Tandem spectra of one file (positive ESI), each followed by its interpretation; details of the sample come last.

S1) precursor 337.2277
105.069 7 C8H9+
188.143 53 C13H18N+ (loss of C9H11NO)
337.228 100 C22H29N2O+ (precursor)
Which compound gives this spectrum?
Ion formula C22H29N2O+; adduct and structure open. (p = 1.00). Eluted at 5.0 min.

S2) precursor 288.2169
144.101 5 C7H14NO2+ (loss of C8H16O2)
229.142 21 C12H21O4+ (loss of C3H9N)
230.148 5
288.216 100 C15H30NO4+ (precursor)
Annotation?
Ion formula C15H30NO4+; adduct and structure open. (p = 1.00). Eluted at 5.1 min.

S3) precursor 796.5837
125.000 5
184.073 100
185.073 11
186.076 6
653.548 4
780.548 6 C44H79NO8P+ (loss of CH4)
781.554 5
792.594 7
793.591 13
794.594 12
796.579 29 C45H83NO8P+ (precursor)
Best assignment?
Ion formula C45H83NO8P+; adduct and structure open. Likely class: Glycerophospholipids. (p = 0.99). Eluted at 10.1 min.

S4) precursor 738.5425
120.966 7
146.980 13
184.073 100
185.072 8
557.493 5 C37H65O3+ (loss of C5H12NO4P)
681.493 6
682.497 7
736.573 7
738.533 12
Annotation?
Ion C42H77NO7P+, likely [M+H]+ of C42H76NO7P; structure open. Likely class: Glycerophospholipids. (p = 0.92). Eluted at 11.1 min.

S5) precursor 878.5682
184.073 10
247.240 6
263.232 6
264.239 8
265.254 8 C18H33O+
283.021 12 C8H12O9P+
286.987 7
313.273 7 C19H37O3+
339.286 9
599.505 16 C39H67O4+
600.505 10
601.516 100 C39H69O4+
602.518 48
603.523 15
604.527 6
693.479 7
876.547 16
Best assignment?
Ion C45H85NO13P+, likely [M+NH4]+ of C45H81O13P; structure open. Likely class: Glycerophospholipids. (p = 0.95). Eluted at 12.1 min.

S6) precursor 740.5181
124.998 5
146.981 8
184.074 100
185.078 28
186.078 14
203.187 6
312.260 4
313.267 6
549.475 9
549.490 6
597.487 19
598.496 11 C35H69NO4P+ (loss of C6H6O4)
700.491 7 C38H71NO8P+ (loss of C3H4)
701.490 5
734.548 6
734.592 5
736.578 53
737.584 17
738.516 7
Best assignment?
Tentative composition C41H75NO8P+. Eluted at 12.2 min.

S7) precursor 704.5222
184.073 100
185.076 5
279.267 4 C19H35O+
339.290 15 C21H39O3+
340.294 6
364.260 8 C18H39NO4P+
561.522 5 C37H69O3+ (loss of CH6NO5P)
702.544 15
704.522 35 C38H75NO8P+ (precursor)
What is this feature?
Ion C38H75NO8P+, likely [M+H]+ of C38H74NO8P; structure open. Likely class: Glycerophospholipids. (p = 0.96). Eluted at 12.4 min.

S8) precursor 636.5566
109.100 5 C8H13+
123.115 8
149.130 11
158.962 6
163.150 7
226.953 9
245.227 8 C18H29+
247.238 5
263.235 10
289.250 6
337.273 32 C21H37O3+
338.278 13
339.290 44 C21H39O3+
340.298 12 C24H38N+
341.305 8 C21H41O3+
362.928 9
601.518 100 C39H69O4+ (loss of H2O + NH3)
602.525 42 C39H70O4+•
603.525 21
605.551 8
619.533 8 C39H71O5+ (loss of NH3)
620.529 9 C38H70NO5+ (loss of CH4)
Annotation?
Ion formula C39H74NO5+; adduct and structure open. Likely class: Glycerolipids. (p = 1.00). Eluted at 13.4 min.

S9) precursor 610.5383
123.115 7
147.115 6
200.951 7
239.238 7 C16H31O+
263.233 9
264.240 5
313.273 100 C19H37O3+
314.274 23
337.272 84 C21H37O3+
338.276 34
339.289 11 C21H39O3+
340.290 7
575.502 51 C37H67O4+ (loss of H2O + NH3)
576.508 24
577.501 5
593.517 5 C37H69O5+ (loss of NH3)
What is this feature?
diacylglycerol; DG 16:0_18:2; C37H68O5; [M+NH4]+. Eluted at 13.5 min.

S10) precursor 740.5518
135.115 4
146.982 10
184.073 100
279.265 7
361.272 15 C23H37O3+
362.277 6
378.277 6
597.521 6 C40H69O3+ (loss of C2H10NO4P)
601.515 7
728.511 5
732.548 6
738.533 7
740.554 16 C42H79NO7P+ (precursor)
Identity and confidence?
Ion C42H79NO7P+, likely [M+H]+ of C42H78NO7P; structure open. (p = 0.93). Eluted at 16.7 min.

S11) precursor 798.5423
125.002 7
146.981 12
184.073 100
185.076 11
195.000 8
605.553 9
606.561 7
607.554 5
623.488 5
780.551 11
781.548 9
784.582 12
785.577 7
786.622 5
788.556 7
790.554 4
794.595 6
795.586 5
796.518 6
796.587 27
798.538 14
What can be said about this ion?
Ion formula C45H78NNaO7P+; adduct and structure open. Likely class: Glycerophospholipids. This ion alone may not settle the call. (p = 0.92). Eluted at 17.0 min.

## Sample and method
Species: Homo sapiens
Acquired on: maXis
Preparation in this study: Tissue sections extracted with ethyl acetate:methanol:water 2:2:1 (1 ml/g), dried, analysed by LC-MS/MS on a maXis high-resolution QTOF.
Run details: extract: ethyl acetate:methanol:water 2:2:1; clinical group: cystic fibrosis; material: lung tissue
Project: Cystic Fibrosis Human lung tissue
